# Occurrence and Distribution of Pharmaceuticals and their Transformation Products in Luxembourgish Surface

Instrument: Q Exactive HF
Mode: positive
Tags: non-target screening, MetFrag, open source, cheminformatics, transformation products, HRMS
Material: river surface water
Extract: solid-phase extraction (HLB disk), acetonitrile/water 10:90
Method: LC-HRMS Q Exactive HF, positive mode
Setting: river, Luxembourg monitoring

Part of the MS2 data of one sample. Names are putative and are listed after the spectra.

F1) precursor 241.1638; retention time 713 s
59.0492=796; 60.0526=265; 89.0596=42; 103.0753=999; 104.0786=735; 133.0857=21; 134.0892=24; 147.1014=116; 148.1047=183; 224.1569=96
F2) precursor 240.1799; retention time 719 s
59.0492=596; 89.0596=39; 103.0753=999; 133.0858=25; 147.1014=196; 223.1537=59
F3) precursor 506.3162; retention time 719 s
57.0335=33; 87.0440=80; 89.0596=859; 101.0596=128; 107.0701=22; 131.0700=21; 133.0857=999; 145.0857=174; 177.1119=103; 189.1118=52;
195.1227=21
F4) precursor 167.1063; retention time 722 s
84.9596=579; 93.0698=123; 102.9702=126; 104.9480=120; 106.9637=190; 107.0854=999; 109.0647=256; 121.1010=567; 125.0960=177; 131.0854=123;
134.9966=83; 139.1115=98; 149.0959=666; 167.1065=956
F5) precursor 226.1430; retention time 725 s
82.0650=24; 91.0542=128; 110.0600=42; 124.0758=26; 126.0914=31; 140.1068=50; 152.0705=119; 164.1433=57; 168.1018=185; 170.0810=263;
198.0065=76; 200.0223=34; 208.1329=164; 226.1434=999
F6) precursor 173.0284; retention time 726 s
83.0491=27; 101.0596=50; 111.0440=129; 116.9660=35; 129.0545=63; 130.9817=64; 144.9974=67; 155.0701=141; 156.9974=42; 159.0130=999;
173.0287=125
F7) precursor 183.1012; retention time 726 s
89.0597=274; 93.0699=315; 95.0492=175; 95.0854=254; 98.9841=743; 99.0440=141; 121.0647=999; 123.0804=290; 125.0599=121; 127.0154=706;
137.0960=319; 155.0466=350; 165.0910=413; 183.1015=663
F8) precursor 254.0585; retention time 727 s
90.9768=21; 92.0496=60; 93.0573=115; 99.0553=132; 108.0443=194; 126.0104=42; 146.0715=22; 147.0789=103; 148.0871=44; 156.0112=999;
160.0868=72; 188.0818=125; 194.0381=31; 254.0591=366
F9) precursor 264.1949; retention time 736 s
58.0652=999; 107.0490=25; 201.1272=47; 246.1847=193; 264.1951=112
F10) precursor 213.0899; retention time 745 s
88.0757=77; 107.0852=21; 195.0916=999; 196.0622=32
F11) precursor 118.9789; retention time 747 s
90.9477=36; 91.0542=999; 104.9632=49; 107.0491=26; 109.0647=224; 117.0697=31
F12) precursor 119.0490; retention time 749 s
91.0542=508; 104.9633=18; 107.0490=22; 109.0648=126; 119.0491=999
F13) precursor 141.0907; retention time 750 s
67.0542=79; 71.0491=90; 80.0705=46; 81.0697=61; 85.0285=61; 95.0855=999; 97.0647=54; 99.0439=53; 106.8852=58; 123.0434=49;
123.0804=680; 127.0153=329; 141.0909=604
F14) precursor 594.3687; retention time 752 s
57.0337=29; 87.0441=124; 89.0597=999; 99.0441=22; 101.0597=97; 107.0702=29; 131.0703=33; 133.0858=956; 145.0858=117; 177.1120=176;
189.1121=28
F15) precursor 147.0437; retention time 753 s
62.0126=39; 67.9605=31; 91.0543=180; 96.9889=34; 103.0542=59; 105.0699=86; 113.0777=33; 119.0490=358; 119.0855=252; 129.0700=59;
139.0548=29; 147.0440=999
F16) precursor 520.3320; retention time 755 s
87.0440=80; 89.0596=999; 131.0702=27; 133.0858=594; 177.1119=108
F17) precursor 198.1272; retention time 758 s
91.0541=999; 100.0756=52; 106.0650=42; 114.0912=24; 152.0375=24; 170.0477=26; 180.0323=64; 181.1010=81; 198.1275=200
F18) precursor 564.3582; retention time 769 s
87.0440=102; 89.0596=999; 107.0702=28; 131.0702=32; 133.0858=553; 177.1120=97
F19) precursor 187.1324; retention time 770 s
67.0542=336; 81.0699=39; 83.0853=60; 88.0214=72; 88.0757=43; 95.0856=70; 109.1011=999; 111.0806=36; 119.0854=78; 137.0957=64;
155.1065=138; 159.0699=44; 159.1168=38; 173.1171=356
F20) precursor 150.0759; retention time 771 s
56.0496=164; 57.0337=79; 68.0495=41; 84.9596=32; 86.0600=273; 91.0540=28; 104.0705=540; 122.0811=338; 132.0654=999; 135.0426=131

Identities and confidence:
F1 (241.1638): The ion is C10H25O6+.
Annotated peaks: 147.1014: C7H15O3+ (loss of C3H10O3); 103.0753: C5H11O2+ (loss of C5H14O4); 89.0596: C4H9O2+ (loss of C6H16O4); 59.0492: C3H7O+ (loss of C7H18O5)
F2 (240.1799): Best structure, with high confidence: Tetraglyme, COCCOCCOCCOCCOC (C10H22O5, [M+NH4]+). Class: Organooxygen compounds. Estimated probability 0.99.
Annotated peaks: 223.1537: C10H23O5+ (loss of NH3); 147.1014: C7H15O3+ (piece *CCOCCOCCOC); 103.0753: C5H11O2+ (piece *CCOCCOC); 59.0492: C3H7O+ (loss of C7H19NO4)
Structure candidates for C10H22O5 [M+NH4]+, most likely first: Tetraglyme, COCCOCCOCCOCCOC 99%; not listed 1%
F3 (506.3162): Level 3: related to the [M+NH4]+ ion of undecaethylene glycol, OCCOCCOCCOCCOCCOCCOCCOCCOCCOCCOCCO, with -CH2 (-14.0157 Da). (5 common, 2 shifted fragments) Formula C21H44O12, [M+NH4]+. Reads as one CH2 fewer (demethylated form or lower homolog). The formula is firmer than the structure.
Annotated peaks: 177.1119: C8H17O4+; 133.0857: C6H13O3+; 131.0700: C6H11O3+; 89.0596: C4H9O2+; 87.0440: C4H7O2+
F4 (167.1063): The ion is C10H15O2+.
Annotated peaks: 167.1065: precursor; 149.0959: C10H13O+ (loss of H2O); 139.1115: C9H15O+ (loss of CO); 131.0854: C10H11+ (loss of 2 H2O); 125.0960: C8H13O+ (loss of C2H2O); 121.1010: C9H13+ (loss of CH2O2); 109.0647: C7H9O+ (loss of C3H6O); 107.0854: C8H11+ (loss of C2H4O2); 93.0698: C7H9+ (loss of C3H6O2)
F5 (226.1430): C12H20NO3+; most likely C12H19NO3 as [M+H]+. No structure assigned. Estimated probability 0.84.
Annotated peaks: 226.1434: precursor; 208.1329: C12H18NO2+ (loss of H2O); 170.0810: C8H12NO3+ (loss of C4H8); 168.1018: C9H14NO2+ (loss of C3H6O); 164.1433: C11H18N+ (loss of CH2O3); 152.0705: C8H10NO2+ (loss of C4H10O); 140.1068: C8H14NO+ (loss of C4H6O2); 126.0914: C7H12NO+ (loss of C5H8O2); 124.0758: C7H10NO+ (loss of C5H10O2); 110.0600: C6H8NO+ (loss of C6H12O2); 91.0542: C7H7+ (loss of C5H13NO3); 82.0650: C5H8N+ (loss of C7H12O3)
F6 (173.0284): Not annotated.
F7 (183.1012): The ion is C10H15O3+.
Annotated peaks: 183.1015: precursor; 165.0910: C10H13O2+ (loss of H2O); 137.0960: C9H13O+ (loss of CH2O2); 125.0599: C7H9O2+ (loss of C3H6O); 123.0804: C8H11O+ (loss of C2H4O2); 121.0647: C8H9O+ (loss of C2H6O2); 99.0440: C5H7O2+ (loss of C5H8O); 95.0854: C7H11+ (loss of C3H4O3); 95.0492: C6H7O+ (loss of C4H8O2); 93.0699: C7H9+ (loss of C3H6O3); 89.0597: C4H9O2+ (loss of C6H6O)
F8 (254.0585): C10H12N3O3S+; most likely C10H11N3O3S as [M+H]+. No structure assigned. Class: Benzene and substituted derivatives. Estimated probability 0.99.
Annotated peaks: 254.0591: precursor; 188.0818: C10H10N3O+ (loss of H2O2S); 160.0868: C9H10N3+ (loss of CH2O3S); 156.0112: C6H6NO2S+ (loss of C4H6N2O); 148.0871: C8H10N3+ (loss of C2H2O3S); 147.0789: C8H9N3+•; 108.0443: C6H6NO+ (loss of C4H6N2O2S); 99.0553: C4H7N2O+ (loss of C6H5NO2S); 93.0573: C6H7N+•; 92.0496: C6H6N+ (loss of C4H6N2O3S)
F9 (264.1949): Neutral formula C16H25NO2 ([M+H]+); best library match Desvenlafaxine, SMILES CN(C)CC(c1ccc(O)cc1)C1(O)CCCCC1. Class: Organic oxygen compounds > Organooxygen compounds.
Annotated peaks: 264.1951: precursor; 246.1847: C16H24NO+ (loss of H2O); 201.1272: C14H17O+ (loss of C2H9NO); 107.0490: C7H7O+ (loss of C9H19NO); 58.0652: C3H8N+ dimethyliminium
F10 (213.0899): Unknown.
F11 (118.9789): No confident match or formula.
F12 (119.0490): The ion is C8H7O+. Estimated probability 1.00.
Annotated peaks: 119.0491: precursor; 91.0542: C7H7+ (loss of CO)
F13 (141.0907): The ion is C8H13O2+.
Annotated peaks: 141.0909: precursor; 123.0804: C8H11O+ (loss of H2O); 99.0439: C5H7O2+ (loss of C3H6); 97.0647: C6H9O+ (loss of C2H4O); 95.0855: C7H11+ (loss of CH2O2); 85.0285: C4H5O2+ (loss of C4H8); 81.0697: C6H9+ (loss of C2H4O2); 71.0491: C4H7O+ (loss of C4H6O); 67.0542: C5H7+ (loss of C3H6O2)
Structure candidates for C8H14O3 [M+H-H2O]+, most likely first: 4-keto-n-caprylic acid, CCCCC(=O)CCC(=O)O 10%; not listed 90%
F14 (594.3687): C25H56NO14+; most likely C25H52O14 as [M+NH4]+. No structure assigned. Class: Glycerolipids.
Annotated peaks: 177.1120: C8H17O4+; 145.0858: C7H13O3+; 133.0858: C6H13O3+; 101.0597: C5H9O2+; 89.0597: C4H9O2+; 87.0441: C4H7O2+
Structure candidates for C25H52O14 [M+NH4]+, most likely first: OCCOCCOCCOCCOCCOCCOCC(O)COCCOCCOCCOCCOCCO (in silico) 7%; OCCOCCOCCOCCOCCOCCOCCOCCOCCOCCOCCOCC(O)CO (in silico) 5%; COC(O)COCCOCCOCCOCCOCCOCCOCCOCCOCCOCCOCCO 4%; OCCOCCOCCOCCOCCOCCOCCOCC(O)COCCOCCOCCOCCO (in silico) 3%; not listed 81%
F15 (147.0437): The ion is C9H7O2+. Estimated probability 1.00.
Annotated peaks: 147.0440: precursor; 119.0490: C8H7O+ (loss of CO); 103.0542: C8H7+ (loss of CO2); 91.0543: C7H7+ (loss of C2O2)
F16 (520.3320): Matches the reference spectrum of undecaethylene glycol. Formula C22H46O12, ion [M+NH4]+, structure OCCOCCOCCOCCOCCOCCOCCOCCOCCOCCOCCO. A positional isomer or stereoisomer could give the same spectrum. Class: Organooxygen compounds.
Annotated peaks: 177.1119: C8H17O4+ (piece *CCOCCOCCOCCO); 133.0858: C6H13O3+ (piece *CCOCCOCCO); 131.0702: C6H11O3+; 89.0596: C4H9O2+ (piece *CCOCCO); 87.0440: C4H7O2+
F17 (198.1272): The ion is C14H16N+. Class: Benzene and substituted derivatives.
Annotated peaks: 198.1275: precursor; 181.1010: C14H13+ (loss of NH3); 106.0650: C7H8N+ (loss of C7H8); 91.0541: C7H7+ (loss of C7H9N)
F18 (564.3582): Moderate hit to dodecaethylene glycol, OCCOCCOCCOCCOCCOCCOCCOCCOCCOCCOCCOCCO; C24H50O13 as [M+NH4]+. The formula is firmer than the structure. Compound class: Organic oxygen compounds / Organooxygen compounds.
Annotated peaks: 177.1120: C8H17O4+; 133.0858: C6H13O3+; 131.0702: C6H11O3+; 89.0596: C4H9O2+; 87.0440: C4H7O2+
F19 (187.1324): C10H19O3+; most likely C10H18O3 as [M+H]+. No structure assigned. Estimated probability 0.97.
Annotated peaks: 173.1171: C9H17O3+ (loss of CH2); 155.1065: C9H15O2+ (loss of CH4O); 137.0957: C9H13O+ (loss of CH6O2); 119.0854: C9H11+ (loss of CH8O3); 109.1011: C8H13+ (loss of C2H6O3); 95.0856: C7H11+ (loss of C3H8O3); 83.0853: C6H11+ (loss of C4H8O3); 67.0542: C5H7+ (loss of C5H12O3)
Structure candidates for C10H18O3 [M+H]+, most likely first: Methyl 9-oxononanoate, COC(=O)CCCCCCCC=O 33%; not listed 67%
F20 (150.0759): No annotation.
